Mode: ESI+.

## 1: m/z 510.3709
135.1155,2(C10H15+) 142.0259,100(C2H9NO4P+) 143.0294,2 147.1157,6(C11H15+) 161.1323,5(C12H17+) 175.1490,4 227.1997,4 243.2099,3(C18H27+) 369.3513,43(C27H45+) 370.3548,13 510.3696,2(C29H53NO4P+ (precursor))
Level 3: C29H52NO4P | [M+H]+ | CC(C)CCCC(C)C1CCC2C3CC=C4CC(OP(=O)(O)OCCN)CCC4(C)C3CCC12C or isomer. Elutes at 7.0 min.

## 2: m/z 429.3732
81.0688,3(C6H9+) 85.0987,3 111.1182,2 119.0870,2 135.0808,5(C9H11O+) 137.0961,3(C9H13O+) 149.0925,2 163.1105,7(C11H15O+) 165.0906,40(C10H13O2+) 166.0843,3 173.0938,4 173.1348,4 175.1084,3 177.0908,5(C11H13O2+) 186.1030,2 191.1069,15 205.1243,7 233.1537,6(C15H21O2+) 261.1854,2 270.2001,2 275.2021,3 283.2606,4(C18H35O2+) 289.2134,3(C19H29O2+) 290.2276,2 291.3051,3 303.2323,3 338.2108,3 345.2764,4(C23H37O2+ loss of C6H12) 373.3194,3 401.3457,3 401.7197,2 411.3747,3 412.3676,4(C29H48O+•) 427.2494,2 427.3027,6 429.3709,100(C29H49O2+ (precursor))
The ion is C29H49O2+. (p = 0.93). Elutes at 8.2 min.

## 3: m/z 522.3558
86.0968,4(C5H12N+) 104.1065,17(C5H14NO+) 124.9986,3(C2H6O4P+) 163.0138,1 184.0727,51(C5H15NO4P+) 185.0729,2 186.0782,1 203.1785,2 339.2913,2 443.2727,1 463.2719,2 464.2663,1 504.3493,4 505.3504,2 522.3566,100(C26H53NO7P+ (precursor))
[M+H]+ of LPC 18:1, C26H52NO7P (rule-based lipid annotation). The chain is known only by its carbons and double bonds. Elutes at 6.0 min.

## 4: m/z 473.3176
80.9476,3 81.0706,3 95.0851,2 98.9838,8 107.1396,4 121.0938,4 136.1216,3 151.1489,3 155.0270,3 173.0317,5 207.1282,3 211.0940,3 227.2046,3 249.0661,36(C13H14O3P+) 250.0712,13 271.0005,4 300.7433,3 305.1290,49(C17H22O3P+) 306.1358,10(C17H23O3P+•) 307.1424,4 308.1414,4 311.2853,3 334.2575,3 361.1925,72(C21H30O3P+) 362.1960,16 377.1097,3 411.3518,4 417.1615,3 417.2576,56 418.2617,13 419.2609,4 425.2570,2 435.3589,4 470.3976,3 471.3293,9 473.3174,100(C29H46O3P+ (precursor))
Likely formula C29H45O3P ([M+H]+, ion C29H46O3P+). Class: Benzene and substituted derivatives. (p = 0.91). Elutes at 8.4 min.
Ranked candidates for C29H45O3P [M+H]+: CC(C)(C)c1ccc(OP(C)(=O)Oc2ccc(C(C)(C)C)cc2C(C)(C)C)c(C(C)(C)C)c1, p=25% | bis(2,4-ditert-butylphenyl) methyl phosphite, COP(Oc1ccc(C(C)(C)C)cc1C(C)(C)C)Oc1ccc(C(C)(C)C)cc1C(C)(C)C, p=14% | Cc1cc(C(C)(C)C)c(OP(O)Oc2ccc(C(C)(C)C)cc2C(C)(C)C)c(C(C)(C)C)c1, p=11% | other, p=50%

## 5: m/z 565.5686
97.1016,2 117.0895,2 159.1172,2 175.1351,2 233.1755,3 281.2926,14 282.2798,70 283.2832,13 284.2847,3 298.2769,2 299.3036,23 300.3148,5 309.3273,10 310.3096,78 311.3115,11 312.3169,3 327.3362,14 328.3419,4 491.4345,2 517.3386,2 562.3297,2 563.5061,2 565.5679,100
No annotation. Elutes at 8.9 min.

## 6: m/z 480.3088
95.0843,4 109.1007,2 142.0280,2 155.0100,3 216.0588,8 308.2923,15(C20H38NO+) 339.2888,100(C21H39O3+) 340.2925,23 341.2958,2 419.2549,13(C21H40O6P+ loss of C2H7NO) 425.3410,4 431.1609,2 462.2982,24 463.3023,11 464.3081,3 480.3087,84(C23H47NO7P+ (precursor))
Fragments are those of a lysophosphatidylethanolamine. Mass fits LPE 18:1, C23H46NO7P, as [M+H]+. Elutes at 5.9 min.

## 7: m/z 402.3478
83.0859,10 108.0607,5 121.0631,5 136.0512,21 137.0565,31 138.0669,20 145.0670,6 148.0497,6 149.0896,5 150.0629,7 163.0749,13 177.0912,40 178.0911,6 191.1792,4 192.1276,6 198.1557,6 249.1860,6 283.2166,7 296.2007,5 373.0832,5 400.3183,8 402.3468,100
No annotation. Elutes at 9.2 min.

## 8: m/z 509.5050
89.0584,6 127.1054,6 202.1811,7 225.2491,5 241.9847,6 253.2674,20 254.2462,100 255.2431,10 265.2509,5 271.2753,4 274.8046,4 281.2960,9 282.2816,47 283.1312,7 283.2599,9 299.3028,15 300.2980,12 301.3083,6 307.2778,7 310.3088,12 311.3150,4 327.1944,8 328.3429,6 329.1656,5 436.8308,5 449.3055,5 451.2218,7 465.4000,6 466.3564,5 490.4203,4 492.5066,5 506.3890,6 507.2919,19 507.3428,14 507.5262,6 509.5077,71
No annotation. Elutes at 9.6 min.

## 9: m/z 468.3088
81.0679,4 93.0687,4 97.0985,6 130.0725,3 131.0455,4 149.0997,3 155.0088,4 182.0660,3 216.0657,7 221.1332,5 268.2312,5 279.2286,3 296.2957,21 326.8083,4 327.2358,4 327.2887,100(C20H39O3+) 328.2626,4 328.2948,26 329.2861,7 339.3031,4 347.2137,7 353.1503,4 398.2833,5 405.3029,3 407.2002,6 407.2484,17 408.2533,5 415.6979,4 447.3529,3 450.2971,27(C22H45NO6P+ loss of H2O) 451.2976,3 465.2600,5 465.3575,4 466.3096,3 466.3353,5 468.3079,79(C22H47NO7P+ (precursor))
[M+H]+ of LPE 17:0, C22H46NO7P (rule-based lipid annotation). The spectrum gives chain length, not branching or attachment site. Elutes at 6.0 min.

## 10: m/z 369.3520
81.0694,7(C6H9+) 83.0835,3 95.0845,8(C7H11+) 97.1009,4(C7H13+) 105.0680,3 107.0852,3(C8H11+) 109.0999,2(C8H13+) 111.1161,3(C8H15+) 119.0844,5(C9H11+) 121.1003,6(C9H13+) 123.1167,5(C9H15+) 133.0990,5 135.1147,8 136.1181,2 137.1313,2(C10H17+) 145.0998,3(C11H13+) 147.1162,13(C11H15+) 148.1208,4 149.1309,6(C11H17+) 151.1434,2 161.1311,20(C12H17+) 162.1320,2 175.1487,8 179.1796,2(C13H23+) 189.1630,5(C14H21+) 193.1940,3(C14H25+) 201.1653,2 215.1806,5 229.1902,2 233.2251,3(C17H29+) 235.2407,2(C17H31+) 243.2094,4(C18H27+) 257.2260,4(C19H29+) 259.2421,5(C19H31+) 287.2718,3(C21H35+ loss of C6H10) 369.3520,100(C27H45+ (precursor))
The ion is C27H45+. May be an in-source fragment. (p = 1.00). Elutes at 9.6 min.

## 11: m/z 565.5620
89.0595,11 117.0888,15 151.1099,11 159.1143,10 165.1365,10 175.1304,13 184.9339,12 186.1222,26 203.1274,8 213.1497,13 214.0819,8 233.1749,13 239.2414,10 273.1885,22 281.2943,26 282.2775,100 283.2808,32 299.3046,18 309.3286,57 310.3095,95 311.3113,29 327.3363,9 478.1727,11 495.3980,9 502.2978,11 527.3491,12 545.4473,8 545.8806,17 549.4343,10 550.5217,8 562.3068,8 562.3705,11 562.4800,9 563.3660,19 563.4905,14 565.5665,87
No annotation. Elutes at 8.8 min.

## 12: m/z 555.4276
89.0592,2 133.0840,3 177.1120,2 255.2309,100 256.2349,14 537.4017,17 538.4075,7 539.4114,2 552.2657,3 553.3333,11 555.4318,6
Unassigned. Elutes at 6.9 min.

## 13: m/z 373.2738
97.0640,33(C6H9O+) 98.0696,5 107.0835,5 109.0639,24(C7H9O+) 110.0673,5 130.0750,3 133.1029,3 134.1037,2 137.0957,4(C9H13O+) 145.1040,2 146.1668,7 151.1068,3 159.1181,3 161.1290,3 166.1299,4 175.1521,3 177.1621,4(C13H21+) 183.1152,4(C14H15+) 199.1514,8 207.1440,5 213.1623,5(C16H21+) 227.1760,3 239.1860,3 241.0451,3 241.1667,4 245.1581,2 297.2234,3 319.2452,4 335.2073,3 337.2542,11 351.0934,3 355.2630,21(C24H35O2+ loss of H2O) 356.2636,8 358.0149,3 371.2458,5 373.2733,100(C24H37O3+ (precursor))
The ion is C24H37O3+. Class: Steroids and steroid derivatives. (p = 0.99). Elutes at 5.9 min.
Ranked candidates for C24H36O3 [M+H]+: CC(=O)OCC(C)C1CCC2C3CCC4=CC(=O)CCC4(C)C3CCC12C, p=5% | CCC1CCC2C3C(C(C)C(=O)O)CC4=CC(=O)CCC4(C)C3CCC12C, p=4% | CC1C2=CC(=O)CCC2(C)C2CCC3(C)C(CCC(=O)O)CCC3C2C1C, p=3% | other, p=88%

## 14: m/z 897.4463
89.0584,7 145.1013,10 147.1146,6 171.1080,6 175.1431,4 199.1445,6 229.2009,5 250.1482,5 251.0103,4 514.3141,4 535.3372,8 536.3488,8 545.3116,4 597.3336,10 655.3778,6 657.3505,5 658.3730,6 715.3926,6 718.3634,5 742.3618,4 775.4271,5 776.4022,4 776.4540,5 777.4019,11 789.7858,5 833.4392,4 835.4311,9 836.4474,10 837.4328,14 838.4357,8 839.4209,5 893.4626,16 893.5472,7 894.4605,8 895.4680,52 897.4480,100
Unassigned. Elutes at 6.5 min.

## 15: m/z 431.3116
81.0685,3 83.0844,4 93.0745,2 95.0830,2 97.1002,3 106.0497,44(C3H8NO3+) 135.1172,5 145.0597,29(C5H9N2O3+) 146.0588,2 163.0726,14 164.0726,2 177.1625,12(C13H21+) 187.0664,3 233.1887,2 238.2549,3 251.2367,21(C17H31O+) 252.2402,4 280.2612,8(C18H34NO+) 281.2653,2 295.2291,3 297.2076,4 298.2696,3 308.2654,3 326.2684,100(C19H36NO3+) 327.2733,13 328.2881,2 357.2327,8 395.2916,4 397.2953,3 413.3010,46(C22H41N2O5+ loss of H2O) 414.3036,11 431.3114,13(C22H43N2O6+ (precursor))
Likely formula C22H42N2O6 ([M+H]+, ion C22H43N2O6+). Class: Carboxylic acids and derivatives. (p = 0.97). Elutes at 5.9 min.
Ranked candidates for C22H42N2O6 [M+H]+: N-3-hydroxy-13-methyl-hexadecanoyl glycyl-serine, CC(C)CCCCCCCCCCCC(O)CC(=O)NCC(=O)NC(CO)C(=O)O, p=46% | CCCCCCCCCCCCCCC(O)CC(=O)NCC(=O)NC(CO)C(=O)O (in silico), p=4% | other, p=50%

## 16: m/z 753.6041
135.1163,3 149.1323,5(C11H17+) 163.1480,5(C12H19+) 177.1630,3 191.1780,2 195.1376,5(C12H19O2+) 209.1525,3 249.1853,3 263.1990,3 323.2732,3 341.2827,10(C24H37O+) 342.2877,3 359.2939,100(C24H39O2+) 360.2977,28 361.2990,4 735.5941,2 749.9509,9 750.4534,5 750.9565,2 751.4808,21
The ion is C48H81O6+. Class: Steroids and steroid derivatives. (p = 1.00). Elutes at 6.2 min.

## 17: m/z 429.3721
100.1196,2 119.0865,2 137.0937,2 141.1644,2 145.0938,3 149.0961,3(C10H13O+) 155.0230,2 161.0970,2 163.1128,8 164.0842,4 165.0902,39(C10H13O2+) 166.0908,5 167.0660,3 175.1459,2 177.0902,7(C11H13O2+) 179.1027,3 191.1066,6(C12H15O2+) 202.1304,3 203.1046,2 203.1369,2 205.0959,3 205.1186,7 219.1364,4(C14H19O2+) 233.1500,5 243.1736,2(C17H23O+) 247.1667,4 257.1874,2 283.2691,9 330.2822,2 359.3325,2 397.3463,2(C28H45O+ loss of CH4O) 411.3611,10(C29H47O+ loss of H2O) 414.3463,2 427.3011,9 427.3912,2 429.3724,100(C29H49O2+ (precursor))
The ion is C29H49O2+. (p = 0.99). Elutes at 8.2 min.

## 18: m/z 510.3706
135.1174,4 142.0260,100(C2H9NO4P+) 147.1155,5(C11H15+) 161.1323,4(C12H17+) 175.1495,4 215.1801,2 227.1997,4 228.2012,2 369.3510,46(C27H45+) 370.3536,12 510.3674,5(C29H53NO4P+ (precursor))
C29H52NO4P, [M+H]+: CC(C)CCCC(C)C1CCC2C3CC=C4CC(OP(=O)(O)OCCN)CCC4(C)C3CCC12C or an isomer (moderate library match). Elutes at 7.0 min.

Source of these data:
Sample origin: Homo sapiens
Instrument: maXis impact HD
Study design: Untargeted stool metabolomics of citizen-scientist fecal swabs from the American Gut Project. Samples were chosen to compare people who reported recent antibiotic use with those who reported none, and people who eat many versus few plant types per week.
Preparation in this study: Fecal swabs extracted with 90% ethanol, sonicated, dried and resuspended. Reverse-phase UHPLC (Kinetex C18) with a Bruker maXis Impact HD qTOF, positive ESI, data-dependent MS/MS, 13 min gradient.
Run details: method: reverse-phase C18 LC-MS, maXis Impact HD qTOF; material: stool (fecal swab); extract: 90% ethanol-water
Study: American Gut Phase 1 - Metabolomics
Tags: human, stool, fecal, metabolome
Repository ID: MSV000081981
